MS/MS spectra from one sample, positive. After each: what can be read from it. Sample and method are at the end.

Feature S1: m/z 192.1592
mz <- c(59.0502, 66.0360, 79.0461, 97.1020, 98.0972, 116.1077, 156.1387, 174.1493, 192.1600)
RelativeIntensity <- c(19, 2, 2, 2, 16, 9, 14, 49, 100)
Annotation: Level 2: Triisopropanolamine | C9H21NO3 | [M+H]+ | CC(O)CN(CC(C)O)CC(C)O. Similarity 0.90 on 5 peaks. Retention 303 s.
Peak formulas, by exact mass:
- m/z 192.1600 C9H22NO3+ precursor
- m/z 174.1493 C9H20NO2+ (H2O lost)
- m/z 156.1387 C9H18NO+ (2 H2O lost)
- m/z 116.1077 C6H14NO+ (C3H8O2 lost)
- m/z 98.0972 C6H12N+ (C3H10O3 lost)
- m/z 59.0502 C3H7O+

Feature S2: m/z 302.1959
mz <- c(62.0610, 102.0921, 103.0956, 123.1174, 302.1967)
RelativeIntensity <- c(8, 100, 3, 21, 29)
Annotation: Unknown. Retention 321 s.

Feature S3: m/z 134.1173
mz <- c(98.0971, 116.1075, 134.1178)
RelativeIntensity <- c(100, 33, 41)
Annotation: Level 2: Diisopropanolamine | C6H15NO2 | [M+H]+ | CC(O)CNCC(C)O. Retention 282 s.
Peak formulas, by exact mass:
- m/z 134.1178 C6H16NO2+ precursor
- m/z 116.1075 C6H14NO+ (H2O lost)
- m/z 98.0971 C6H12N+ (2 H2O lost)

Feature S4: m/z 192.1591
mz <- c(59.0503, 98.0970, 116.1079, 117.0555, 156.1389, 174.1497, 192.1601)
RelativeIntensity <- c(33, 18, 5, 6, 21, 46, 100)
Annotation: [M+H]+, C9H21NO3, C(C(C)O)N(CC(C)O)CC(C)O, Triisopropanolamine [level 2]. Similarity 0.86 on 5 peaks. Retention 292 s.
Peak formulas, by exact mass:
- m/z 192.1601 C9H22NO3+ precursor
- m/z 174.1497 C9H20NO2+ (H2O lost)
- m/z 156.1389 C9H18NO+ (2 H2O lost)
- m/z 116.1079 C6H14NO+ (C3H8O2 lost)
- m/z 98.0970 C6H12N+ (C3H10O3 lost)
- m/z 59.0503 C3H7O+

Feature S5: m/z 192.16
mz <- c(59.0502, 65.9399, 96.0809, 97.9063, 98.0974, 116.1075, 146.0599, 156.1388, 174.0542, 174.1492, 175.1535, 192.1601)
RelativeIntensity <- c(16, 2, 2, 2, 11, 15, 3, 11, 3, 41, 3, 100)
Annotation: C9H21NO3, seen as [M+H]+. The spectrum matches Triisopropanolamine, CC(O)CN(CC(C)O)CC(C)O (MSI level 2). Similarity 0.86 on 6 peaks. Retention 313 s.
Peak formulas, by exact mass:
- m/z 192.1601 C9H22NO3+ precursor
- m/z 174.1492 C9H20NO2+ (H2O lost)
- m/z 156.1388 C9H18NO+ (2 H2O lost)
- m/z 116.1075 C6H14NO+ (C3H8O2 lost)
- m/z 98.0974 C6H12N+ (C3H10O3 lost)
- m/z 96.0809 C6H10N+ (C3H12O3 lost)
- m/z 59.0502 C3H7O+

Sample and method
Sample origin: Sphingomonas_sp
Mass spectrometer: Q Exactive
Preparation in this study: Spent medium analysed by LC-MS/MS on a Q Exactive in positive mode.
Method: Q Exactive, positive mode, LC-MS/MS
Material: spent medium
Treatment: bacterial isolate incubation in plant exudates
Strain: URHD0057
Study: Avena isolates exudates uptake
Tags: Avena, isolates, exudates, uptake
Repository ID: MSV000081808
